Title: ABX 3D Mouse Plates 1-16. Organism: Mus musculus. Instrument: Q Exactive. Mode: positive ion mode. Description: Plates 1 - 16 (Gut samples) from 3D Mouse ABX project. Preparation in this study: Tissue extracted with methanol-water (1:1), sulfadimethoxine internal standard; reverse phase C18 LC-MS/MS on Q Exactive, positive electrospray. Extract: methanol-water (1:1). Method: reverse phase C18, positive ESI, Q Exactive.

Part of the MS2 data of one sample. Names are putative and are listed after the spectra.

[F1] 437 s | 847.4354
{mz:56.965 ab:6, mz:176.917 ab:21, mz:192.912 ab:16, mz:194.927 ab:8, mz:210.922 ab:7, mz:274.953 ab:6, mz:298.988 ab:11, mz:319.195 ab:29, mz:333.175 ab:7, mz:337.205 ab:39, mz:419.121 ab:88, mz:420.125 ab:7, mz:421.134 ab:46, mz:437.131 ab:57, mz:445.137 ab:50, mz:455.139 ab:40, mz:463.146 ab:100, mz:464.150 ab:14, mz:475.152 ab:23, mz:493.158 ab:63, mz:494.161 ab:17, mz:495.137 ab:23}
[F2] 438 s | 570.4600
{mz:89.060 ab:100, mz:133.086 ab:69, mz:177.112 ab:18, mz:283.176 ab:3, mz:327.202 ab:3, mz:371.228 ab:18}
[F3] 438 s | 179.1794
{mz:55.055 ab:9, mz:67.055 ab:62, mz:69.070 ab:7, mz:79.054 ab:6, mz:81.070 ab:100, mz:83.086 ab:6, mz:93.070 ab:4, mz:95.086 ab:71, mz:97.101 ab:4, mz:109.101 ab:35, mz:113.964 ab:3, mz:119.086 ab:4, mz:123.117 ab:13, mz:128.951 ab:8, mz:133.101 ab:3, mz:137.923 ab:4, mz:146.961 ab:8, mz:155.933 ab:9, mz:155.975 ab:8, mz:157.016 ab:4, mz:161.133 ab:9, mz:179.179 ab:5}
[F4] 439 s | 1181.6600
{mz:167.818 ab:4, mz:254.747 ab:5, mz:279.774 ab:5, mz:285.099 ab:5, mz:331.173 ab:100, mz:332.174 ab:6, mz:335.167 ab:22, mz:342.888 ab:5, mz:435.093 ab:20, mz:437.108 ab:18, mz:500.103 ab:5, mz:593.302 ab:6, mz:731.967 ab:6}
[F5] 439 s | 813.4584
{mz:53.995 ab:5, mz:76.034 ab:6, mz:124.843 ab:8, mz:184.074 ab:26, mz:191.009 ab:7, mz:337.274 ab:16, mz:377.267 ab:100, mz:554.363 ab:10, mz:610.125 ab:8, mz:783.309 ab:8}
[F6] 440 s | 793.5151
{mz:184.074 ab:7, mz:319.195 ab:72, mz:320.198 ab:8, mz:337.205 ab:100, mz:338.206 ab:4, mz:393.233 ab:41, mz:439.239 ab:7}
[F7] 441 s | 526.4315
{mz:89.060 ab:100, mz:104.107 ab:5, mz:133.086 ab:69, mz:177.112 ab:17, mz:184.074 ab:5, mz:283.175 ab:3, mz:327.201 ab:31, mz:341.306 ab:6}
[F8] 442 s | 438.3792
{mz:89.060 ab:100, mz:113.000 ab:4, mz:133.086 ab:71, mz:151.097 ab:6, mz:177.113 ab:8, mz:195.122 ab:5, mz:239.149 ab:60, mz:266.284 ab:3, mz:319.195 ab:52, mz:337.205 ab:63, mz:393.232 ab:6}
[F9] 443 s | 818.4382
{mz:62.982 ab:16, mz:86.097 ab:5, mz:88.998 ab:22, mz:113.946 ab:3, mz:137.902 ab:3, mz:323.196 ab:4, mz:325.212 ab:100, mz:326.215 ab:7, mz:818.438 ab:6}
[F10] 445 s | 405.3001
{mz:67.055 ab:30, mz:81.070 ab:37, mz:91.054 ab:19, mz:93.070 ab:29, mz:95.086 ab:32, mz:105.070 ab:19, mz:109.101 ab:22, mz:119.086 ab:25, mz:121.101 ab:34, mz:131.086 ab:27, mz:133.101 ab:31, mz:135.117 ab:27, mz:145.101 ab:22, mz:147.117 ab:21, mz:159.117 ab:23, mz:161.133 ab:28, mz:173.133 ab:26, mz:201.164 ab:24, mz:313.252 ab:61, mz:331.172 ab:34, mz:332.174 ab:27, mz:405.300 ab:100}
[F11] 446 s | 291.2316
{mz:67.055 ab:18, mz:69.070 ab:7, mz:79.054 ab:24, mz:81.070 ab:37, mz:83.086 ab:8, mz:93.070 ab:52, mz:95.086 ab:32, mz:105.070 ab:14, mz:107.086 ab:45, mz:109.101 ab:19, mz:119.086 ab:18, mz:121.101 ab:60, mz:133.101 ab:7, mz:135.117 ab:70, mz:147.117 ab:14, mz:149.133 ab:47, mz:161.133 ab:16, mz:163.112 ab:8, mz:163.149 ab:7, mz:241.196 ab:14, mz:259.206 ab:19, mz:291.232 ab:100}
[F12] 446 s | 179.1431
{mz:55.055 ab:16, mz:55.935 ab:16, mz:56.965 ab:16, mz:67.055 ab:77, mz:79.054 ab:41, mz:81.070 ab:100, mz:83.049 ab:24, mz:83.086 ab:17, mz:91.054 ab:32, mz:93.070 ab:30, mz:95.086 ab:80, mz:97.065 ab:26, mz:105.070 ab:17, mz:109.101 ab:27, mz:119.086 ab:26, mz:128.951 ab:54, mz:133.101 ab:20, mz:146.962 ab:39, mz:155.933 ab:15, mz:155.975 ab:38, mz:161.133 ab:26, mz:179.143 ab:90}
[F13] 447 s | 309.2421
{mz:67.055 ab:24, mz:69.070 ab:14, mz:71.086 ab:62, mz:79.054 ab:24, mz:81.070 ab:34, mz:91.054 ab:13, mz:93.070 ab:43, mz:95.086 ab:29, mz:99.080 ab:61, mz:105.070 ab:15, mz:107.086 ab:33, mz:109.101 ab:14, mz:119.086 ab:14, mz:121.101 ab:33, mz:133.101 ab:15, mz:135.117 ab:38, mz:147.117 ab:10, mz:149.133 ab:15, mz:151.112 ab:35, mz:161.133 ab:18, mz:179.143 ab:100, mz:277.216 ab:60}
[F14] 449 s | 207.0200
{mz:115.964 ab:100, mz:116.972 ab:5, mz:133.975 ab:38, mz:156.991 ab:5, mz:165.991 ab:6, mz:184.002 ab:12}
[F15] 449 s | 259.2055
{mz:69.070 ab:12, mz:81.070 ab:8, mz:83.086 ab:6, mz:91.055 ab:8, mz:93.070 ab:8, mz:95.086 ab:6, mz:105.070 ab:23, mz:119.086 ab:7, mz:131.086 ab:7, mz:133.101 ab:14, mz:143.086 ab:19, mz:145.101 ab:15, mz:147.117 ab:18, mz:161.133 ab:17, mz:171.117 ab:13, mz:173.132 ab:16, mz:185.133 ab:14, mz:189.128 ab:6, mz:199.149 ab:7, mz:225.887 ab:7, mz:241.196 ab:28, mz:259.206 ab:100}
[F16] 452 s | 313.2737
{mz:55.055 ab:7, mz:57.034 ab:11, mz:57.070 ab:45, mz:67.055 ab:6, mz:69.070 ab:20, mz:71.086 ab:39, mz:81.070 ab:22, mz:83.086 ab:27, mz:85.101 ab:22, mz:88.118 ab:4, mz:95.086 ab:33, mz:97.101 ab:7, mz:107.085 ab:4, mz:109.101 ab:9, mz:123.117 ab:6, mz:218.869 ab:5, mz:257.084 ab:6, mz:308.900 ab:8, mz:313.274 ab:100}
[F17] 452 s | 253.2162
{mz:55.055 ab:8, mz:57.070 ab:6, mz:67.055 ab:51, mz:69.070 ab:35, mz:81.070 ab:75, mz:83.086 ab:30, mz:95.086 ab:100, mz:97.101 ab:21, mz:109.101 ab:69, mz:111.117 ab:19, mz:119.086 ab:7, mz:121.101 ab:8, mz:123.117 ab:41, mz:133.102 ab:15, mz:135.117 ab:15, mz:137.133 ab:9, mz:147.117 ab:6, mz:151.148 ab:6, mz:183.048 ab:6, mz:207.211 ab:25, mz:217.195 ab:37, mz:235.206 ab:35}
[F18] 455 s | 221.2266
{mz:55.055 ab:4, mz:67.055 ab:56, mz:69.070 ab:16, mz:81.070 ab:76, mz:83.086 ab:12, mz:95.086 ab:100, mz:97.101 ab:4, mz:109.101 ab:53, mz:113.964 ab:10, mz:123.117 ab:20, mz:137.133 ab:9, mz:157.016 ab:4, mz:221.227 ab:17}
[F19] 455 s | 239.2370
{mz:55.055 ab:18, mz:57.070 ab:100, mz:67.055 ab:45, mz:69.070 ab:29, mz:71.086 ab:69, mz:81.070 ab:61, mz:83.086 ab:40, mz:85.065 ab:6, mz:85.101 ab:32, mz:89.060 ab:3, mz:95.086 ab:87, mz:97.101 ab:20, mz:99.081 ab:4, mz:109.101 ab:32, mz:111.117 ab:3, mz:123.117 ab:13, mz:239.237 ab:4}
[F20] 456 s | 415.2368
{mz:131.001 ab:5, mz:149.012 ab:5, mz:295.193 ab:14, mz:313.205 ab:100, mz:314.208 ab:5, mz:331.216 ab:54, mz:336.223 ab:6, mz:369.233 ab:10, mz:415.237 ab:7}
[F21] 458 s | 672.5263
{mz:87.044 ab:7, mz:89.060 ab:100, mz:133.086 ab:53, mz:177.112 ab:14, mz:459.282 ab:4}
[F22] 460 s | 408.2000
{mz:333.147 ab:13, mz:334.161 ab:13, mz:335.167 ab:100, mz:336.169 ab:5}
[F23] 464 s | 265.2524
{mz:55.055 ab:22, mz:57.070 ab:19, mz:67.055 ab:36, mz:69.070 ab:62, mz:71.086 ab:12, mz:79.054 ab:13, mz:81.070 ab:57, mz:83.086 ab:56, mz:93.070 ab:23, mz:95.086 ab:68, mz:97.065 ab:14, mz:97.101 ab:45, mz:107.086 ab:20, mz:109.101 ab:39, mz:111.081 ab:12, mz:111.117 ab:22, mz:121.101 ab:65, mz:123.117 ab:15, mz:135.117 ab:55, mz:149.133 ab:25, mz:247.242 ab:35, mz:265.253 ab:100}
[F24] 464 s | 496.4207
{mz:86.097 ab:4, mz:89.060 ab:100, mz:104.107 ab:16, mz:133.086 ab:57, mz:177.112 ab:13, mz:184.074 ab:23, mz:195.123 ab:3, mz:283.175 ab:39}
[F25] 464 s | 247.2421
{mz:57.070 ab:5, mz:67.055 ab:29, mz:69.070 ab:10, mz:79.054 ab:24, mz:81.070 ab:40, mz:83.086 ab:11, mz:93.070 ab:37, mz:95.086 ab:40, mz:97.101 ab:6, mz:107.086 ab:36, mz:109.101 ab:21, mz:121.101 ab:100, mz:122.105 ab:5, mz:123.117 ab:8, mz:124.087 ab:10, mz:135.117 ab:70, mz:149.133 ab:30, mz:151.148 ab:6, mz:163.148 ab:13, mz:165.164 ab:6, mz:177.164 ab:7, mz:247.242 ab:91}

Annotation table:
F1 (847.4354): No confident match or formula.
F2 (570.4600): C29H64NO9+; most likely C29H60O9 as [M+NH4]+. No structure assigned. Likely class: Organooxygen compounds.
Annotated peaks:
  371.228 C16H35O9+
  177.112 C8H17O4+
  133.086 C6H13O3+
  89.060 C4H9O2+
Chance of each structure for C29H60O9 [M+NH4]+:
  CCCCCCCCCCCC(C)OCCOCCOCCOCCOCCOCCOCCOCCO (0.26)
  CCCCCCCCCCCCCOCCOCCOCCOCCOCCOCCOCCOCCO (0.14)
  CCCCCCCCCCC(CC)OCCOCCOCCOCCOCCOCCOCCOCCO (in silico) (0.04)
  CCCCCCC(CCCCCC)OCCOCCOCCOCCOCCOCCOCCOCCO (in silico) (0.03)
  something else (0.53)
F3 (179.1794): Composition C13H23+; not identified further.
Annotated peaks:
  179.179 precursor
  123.117 C9H15+
  109.101 C8H13+
  95.086 C7H11+
  83.086 C6H11+
  81.070 C6H9+
  79.054 C6H7+
  69.070 C5H9+
  67.055 C5H7+
  55.055 C4H7+
F4 (1181.6600): Unassigned.
F5 (813.4584): No confident match or formula.
F6 (793.5151): Unassigned.
F7 (526.4315): C27H60NO8+; most likely C27H56O8 as [M+NH4]+. No structure assigned.
Annotated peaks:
  327.201 C14H31O8+
Chance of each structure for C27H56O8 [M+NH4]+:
  CCCCCCCCCCCCCOCCOCCOCCOCCOCCOCCOCCO (0.19)
  CCCCCCCCCCCC(C)OCCOCCOCCOCCOCCOCCOCCO (in silico) (0.10)
  something else (0.71)
F8 (438.3792): C23H52NO6+; most likely C23H48O6 as [M+NH4]+. No structure assigned. Likely class: Organooxygen compounds.
Annotated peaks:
  239.149 C10H23O6+
  195.122 C8H19O5+
  151.097 C6H15O4+
Chance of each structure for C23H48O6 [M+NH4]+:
  2-[2-[2-[2-(2-tridecoxyethoxy)ethoxy]ethoxy]ethoxy]ethanol, CCCCCCCCCCCCCOCCOCCOCCOCCOCCO (0.14)
  CCCCCCCCCCCC(C)OCCOCCOCCOCCOCCO (in silico) (0.09)
  CCCCCCCC(CCCCC)OCCOCCOCCOCCOCCO (0.03)
  something else (0.74)
F9 (818.4382): No confident match or formula.
F10 (405.3001): Composition C25H41O4+; not identified further.
Annotated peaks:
  405.300 precursor
  313.252 C22H33O+
  201.164 C15H21+
  173.133 C13H17+
  161.133 C12H17+
  159.117 C12H15+
  147.117 C11H15+
  145.101 C11H13+
  135.117 C10H15+
  133.101 C10H13+
  131.086 C10H11+
  121.101 C9H13+
  119.086 C9H11+
  109.101 C8H13+
  105.070 C8H9+
  95.086 C7H11+
  93.070 C7H9+
  91.054 C7H7+
  81.070 C6H9+
  67.055 C5H7+
F11 (291.2316): Composition C19H31O2+; not identified further. Likely class: Fatty Acyls.
Annotated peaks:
  291.232 precursor
  259.206 C18H27O+
  241.196 C18H25+
  163.149 C12H19+
  163.112 C11H15O+
  161.133 C12H17+
  149.133 C11H17+
  147.117 C11H15+
  135.117 C10H15+
  133.101 C10H13+
  121.101 C9H13+
  119.086 C9H11+
  109.101 C8H13+
  107.086 C8H11+
  105.070 C8H9+
  95.086 C7H11+
  93.070 C7H9+
  83.086 C6H11+
  81.070 C6H9+
  79.054 C6H7+
  69.070 C5H9+
  67.055 C5H7+
F12 (179.1431): Composition C12H19O+; not identified further. May be an in-source fragment. May be an in-source fragment of F13.
Annotated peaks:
  179.143 precursor
  161.133 C12H17+
  133.101 C10H13+
  119.086 C9H11+
  109.101 C8H13+
  105.070 C8H9+
  97.065 C6H9O+
  95.086 C7H11+
  93.070 C7H9+
  91.054 C7H7+
  83.086 C6H11+
  83.049 C5H7O+
  81.070 C6H9+
  79.054 C6H7+
  67.055 C5H7+
  55.055 C4H7+
F13 (309.2421): Composition C19H33O3+; not identified further.
Annotated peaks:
  277.216 C18H29O2+
  179.143 C12H19O+
  161.133 C12H17+
  151.112 C10H15O+
  149.133 C11H17+
  147.117 C11H15+
  135.117 C10H15+
  133.101 C10H13+
  121.101 C9H13+
  119.086 C9H11+
  109.101 C8H13+
  107.086 C8H11+
  105.070 C8H9+
  99.080 C6H11O+
  95.086 C7H11+
  93.070 C7H9+
  91.054 C7H7+
  81.070 C6H9+
  79.054 C6H7+
  71.086 C5H11+
  69.070 C5H9+
  67.055 C5H7+
F14 (207.0200): No annotation.
F15 (259.2055): Composition C18H27O+; not identified further.
Annotated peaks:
  259.206 precursor
  241.196 C18H25+
  199.149 C15H19+
  189.128 C13H17O+
  185.133 C14H17+
  173.132 C13H17+
  171.117 C13H15+
  161.133 C12H17+
  147.117 C11H15+
  145.101 C11H13+
  143.086 C11H11+
  133.101 C10H13+
  131.086 C10H11+
  119.086 C9H11+
  105.070 C8H9+
  95.086 C7H11+
  93.070 C7H9+
  91.055 C7H7+
  83.086 C6H11+
  81.070 C6H9+
  69.070 C5H9+
F16 (313.2737): Composition C19H37O3+; not identified further.
Annotated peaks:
  313.274 precursor
  123.117 C9H15+
  109.101 C8H13+
  107.085 C8H11+
  97.101 C7H13+
  95.086 C7H11+
  85.101 C6H13+
  83.086 C6H11+
  81.070 C6H9+
  71.086 C5H11+
  69.070 C5H9+
  67.055 C5H7+
  57.070 C4H9+
  57.034 C3H5O+
  55.055 C4H7+
F17 (253.2162): Composition C16H29O2+; not identified further. Likely class: Fatty Acyls.
Annotated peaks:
  235.206 C16H27O+
  217.195 C16H25+
  207.211 C15H27+
  151.148 C11H19+
  137.133 C10H17+
  135.117 C10H15+
  133.102 C10H13+
  123.117 C9H15+
  121.101 C9H13+
  119.086 C9H11+
  111.117 C8H15+
  109.101 C8H13+
  97.101 C7H13+
  95.086 C7H11+
  83.086 C6H11+
  81.070 C6H9+
  69.070 C5H9+
  67.055 C5H7+
  57.070 C4H9+
  55.055 C4H7+
F18 (221.2266): Composition C16H29+; not identified further.
Annotated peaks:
  221.227 precursor
  137.133 C10H17+
  123.117 C9H15+
  109.101 C8H13+
  95.086 C7H11+
  83.086 C6H11+
  81.070 C6H9+
  69.070 C5H9+
  67.055 C5H7+
  55.055 C4H7+
F19 (239.2370): Composition C16H31O+; not identified further.
Annotated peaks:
  239.237 precursor
  123.117 C9H15+
  109.101 C8H13+
  99.081 C6H11O+
  97.101 C7H13+
  95.086 C7H11+
  85.101 C6H13+
  85.065 C5H9O+
  83.086 C6H11+
  81.070 C6H9+
  71.086 C5H11+
  69.070 C5H9+
  67.055 C5H7+
  57.070 C4H9+
  55.055 C4H7+
F20 (415.2368): Unknown.
F21 (672.5263): C34H74NO11+; most likely C34H70O11 as [M+NH4]+. No structure assigned.
Annotated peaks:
  177.112 C8H17O4+
  133.086 C6H13O3+
  89.060 C4H9O2+
  87.044 C4H7O2+
Chance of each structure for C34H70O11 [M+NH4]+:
  CCCCCCCCCCCCCCOCCOCCOCCOCCOCCOCCOCCOCCOCCOCCO (0.28)
  CCCCCCCCCCCCC(C)OCCOCCOCCOCCOCCOCCOCCOCCOCCOCCO (in silico) (0.05)
  something else (0.67)
F22 (408.2000): No confident match or formula.
F23 (265.2524): Composition C18H33O+; not identified further.
Annotated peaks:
  265.253 precursor
  247.242 C18H31+
  149.133 C11H17+
  135.117 C10H15+
  123.117 C9H15+
  121.101 C9H13+
  111.117 C8H15+
  111.081 C7H11O+
  109.101 C8H13+
  107.086 C8H11+
  97.101 C7H13+
  97.065 C6H9O+
  95.086 C7H11+
  93.070 C7H9+
  83.086 C6H11+
  81.070 C6H9+
  79.054 C6H7+
  71.086 C5H11+
  69.070 C5H9+
  67.055 C5H7+
  57.070 C4H9+
  55.055 C4H7+
F24 (496.4207): C26H58NO7+; most likely C26H54O7 as [M+NH4]+. No structure assigned. Likely class: Organooxygen compounds.
Annotated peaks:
  283.175 C12H27O7+
Chance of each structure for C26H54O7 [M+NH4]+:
  3,6,9,12,15,18-Hexaoxadotriacontan-1-ol, CCCCCCCCCCCCCCOCCOCCOCCOCCOCCOCCO (0.30)
  CCCCCCCCCCCCC(C)OCCOCCOCCOCCOCCOCCO (in silico) (0.07)
  something else (0.63)
F25 (247.2421): Composition C18H31+; not identified further. Possibly an in-source product of F23.
Annotated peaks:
  247.242 precursor
  177.164 C13H21+
  165.164 C12H21+
  163.148 C12H19+
  151.148 C11H19+
  149.133 C11H17+
  135.117 C10H15+
  123.117 C9H15+
  121.101 C9H13+
  109.101 C8H13+
  107.086 C8H11+
  97.101 C7H13+
  95.086 C7H11+
  93.070 C7H9+
  83.086 C6H11+
  81.070 C6H9+
  79.054 C6H7+
  69.070 C5H9+
  67.055 C5H7+
  57.070 C4H9+
